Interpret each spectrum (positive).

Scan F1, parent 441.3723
88.1143 2 / 121.1008 3 C9H13+ / 123.1165 2 C9H15+ / 159.1167 3 C12H15+ / 205.1586 2 C14H21O+ / 213.1587 3 / 245.1886 3 C17H25O+ / 321.2115 2 / 339.2341 2 / 381.2757 2 / 381.3376 3 / 391.3485 2 / 423.3620 17 C30H47O+ loss of H2O / 441.3717 100 C30H49O2+ (precursor)
What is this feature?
Composition C30H49O2+; not identified further. Estimated probability 0.99. Elutes at 225 s.
Candidates, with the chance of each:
- soyasapogenol B, CC1(C)CC(O)C2(C)CCC3(C)C(=CCC4C5(C)CCC(O)C(C)(CO)C5CCC43C)C2C1 as [M+H-H2O]+: 0.11
- Soyaspongenol C, CC1(C)C=CC2(C)CCC3(C)C(=CCC4C5(C)CCC(O)C(C)(CO)C5CCC43C)C2C1 as [M+H]+: 0.09
- Daturaolone, CC1(C)CCC2(C)CCC3(C)C(=CCC4C5(C)CCC(=O)C(C)(C)C5C(O)CC43C)C2C1 as [M+H]+: 0.04
- other: 0.76

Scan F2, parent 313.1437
57.0719 3 / 91.0549 75 C7H7+ / 121.0281 4 C7H5O2+ / 149.0224 100 C8H5O3+ / 205.0860 21 C12H13O3+ / 239.0714 5 / 313.1429 15 C19H21O4+ (precursor)
Annotation?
Composition C19H21O4+; not identified further. Class: Benzene and substituted derivatives. Estimated probability 1.00. Elutes at 289 s.

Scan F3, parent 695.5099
146.9776 1 / 512.4443 18 / 580.5420 4 / 636.4349 21 C34H64NNaO6P+ loss of C3H9N / 695.5082 100 C37H73N2NaO6P+ (precursor)
Best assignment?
C37H73N2NaO6P+; most likely C37H73N2O6P as [M+Na]+. No structure assigned. Class: Sphingolipids. Estimated probability 0.98. Elutes at 274 s.

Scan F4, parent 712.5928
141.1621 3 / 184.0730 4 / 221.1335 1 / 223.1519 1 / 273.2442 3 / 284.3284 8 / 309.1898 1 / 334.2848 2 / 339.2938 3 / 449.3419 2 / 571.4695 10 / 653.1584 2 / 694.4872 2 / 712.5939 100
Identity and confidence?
Unassigned. Elutes at 287 s.

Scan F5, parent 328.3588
86.0972 3 C5H12N+ / 98.9843 5 / 100.1131 2 / 174.9916 5 / 216.0292 3 / 250.9980 3 / 252.9966 4 / 282.3147 5 C19H40N+ loss of C2H6O / 310.3084 3 / 310.3463 66 C21H44N+ loss of H2O / 311.2940 5 / 328.3570 100 C21H46NO+ (precursor)
Annotation?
C21H46NO+; most likely C21H45NO as [M+H]+. No structure assigned. Estimated probability 0.99. Elutes at 242 s.

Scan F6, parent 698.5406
311.2942 46 C20H39O2+ / 681.5147 13 C36H73O11+ loss of NH3 / 696.2905 1 / 698.5410 100 C36H76NO11+ (precursor)
What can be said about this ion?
C36H76NO11+; most likely C36H72O11 as [M+NH4]+. No structure assigned. Class: Fatty Acyls. Estimated probability 0.95. Elutes at 215 s.
Candidates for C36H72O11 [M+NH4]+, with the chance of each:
- CCCCCCCCCCCCCCCCCC(=O)OCCOCCOCCOCCOCCOCCOCCOCCOCCO: 0.49
- other: 0.51

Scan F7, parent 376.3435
57.0710 4 / 81.0708 4 / 249.2560 3 / 256.9619 9 / 267.2674 31 C18H35O+ / 285.2789 9 C18H37O2+ loss of C3H9NO2 / 341.3043 100 C21H41O3+ loss of H2O + NH3 / 358.3034 3 / 359.3160 60 C21H43O4+ loss of NH3 / 376.3478 6
Annotation?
C21H46NO4+; most likely C21H42O4 as [M+NH4]+. No structure assigned. Class: Glycerolipids. Estimated probability 0.99. Elutes at 222 s.

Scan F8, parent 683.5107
285.3307 1 / 500.4438 21 / 624.4352 30 C33H64NNaO6P+ loss of C3H9N / 681.3281 1 / 683.5098 100 C36H73N2NaO6P+ (precursor)
Best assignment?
C36H73N2NaO6P+; most likely C36H73N2O6P as [M+Na]+. No structure assigned. Class: Sphingolipids. Estimated probability 0.96. Elutes at 287 s.

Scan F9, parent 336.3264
69.0700 5 C5H9+ / 81.0700 8 C6H9+ / 83.0857 8 C6H11+ / 89.0665 7 / 95.0852 6 C7H11+ / 109.1039 3 / 121.1003 5 C9H13+ / 123.1164 5 C9H15+ / 151.1470 4 C11H19+ / 295.1947 5 / 301.2831 4 / 301.2908 11 / 319.2993 45 C22H39O+ loss of NH3 / 336.3262 100 C22H42NO+ (precursor)
Best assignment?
Composition C22H42NO+; not identified further. Estimated probability 0.96. Elutes at 232 s.

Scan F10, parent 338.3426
55.0557 3 / 57.0717 4 / 69.0711 5 / 71.0869 2 / 81.0706 2 C6H9+ / 83.0858 4 C6H11+ / 95.0856 3 C7H11+ / 97.1014 3 C7H13+ / 121.1012 3 C9H13+ / 135.1158 4 C10H15+ / 149.1312 3 / 303.3046 13 C22H39+ loss of H2O + NH3 / 321.3148 20 C22H41O+ loss of NH3 / 338.3420 100 C22H44NO+ (precursor)
Annotation?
Composition C22H44NO+; not identified further. Class: Fatty Acyls. Estimated probability 1.00. Elutes at 271 s.

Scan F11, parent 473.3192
249.0669 24 C13H14O3P+ / 305.1293 44 C17H22O3P+ / 361.1917 100 C21H30O3P+ / 417.2543 47 C25H38O3P+ loss of C4H8 / 473.3177 76 C29H46O3P+ (precursor)
Identity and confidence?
C29H46O3P+; most likely C29H45O3P as [M+H]+. No structure assigned. Class: Benzene and substituted derivatives. Estimated probability 0.92. Elutes at 276 s.
Candidates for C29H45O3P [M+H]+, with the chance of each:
- CC(C)(C)c1ccc(OP(C)(=O)Oc2ccc(C(C)(C)C)cc2C(C)(C)C)c(C(C)(C)C)c1: 0.25
- bis(2,4-ditert-butylphenyl) methyl phosphite, COP(Oc1ccc(C(C)(C)C)cc1C(C)(C)C)Oc1ccc(C(C)(C)C)cc1C(C)(C)C: 0.14
- Cc1cc(C(C)(C)C)c(OP(O)Oc2ccc(C(C)(C)C)cc2C(C)(C)C)c(C(C)(C)C)c1: 0.11
- other: 0.50

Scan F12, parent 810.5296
184.0722 3 / 311.2576 20 C19H35O3+ / 385.2732 14 C25H37O3+ / 609.4534 2 / 625.5165 8 / 627.4616 5 / 669.4724 4 / 680.3859 4 / 751.4374 12 / 751.5068 2 / 775.4889 2 C44H72O9P+ loss of H2O + NH3 / 792.4731 4 / 793.5016 9 C44H74O10P+ loss of NH3 / 810.5233 100 C44H77NO10P+ (precursor)
Best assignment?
PS 38:5, C44H76NO10P, [M+H]+; phosphatidylserine by its class-specific fragments. Only the total of carbons and double bonds is known. Elutes at 267 s.

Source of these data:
Sample origin: Homo sapiens
This injection: material: cells; method: QTOF positive mode; treatment: oleic acid; time: 24 h; medium: delipidated serum DMEM; genotype: empty vector; dose: 200 uM; strain: Huh7 Lok cell line
Dataset: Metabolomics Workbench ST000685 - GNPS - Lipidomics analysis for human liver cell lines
Keywords: Metabolomics Workbench, ST000685, MS analysis
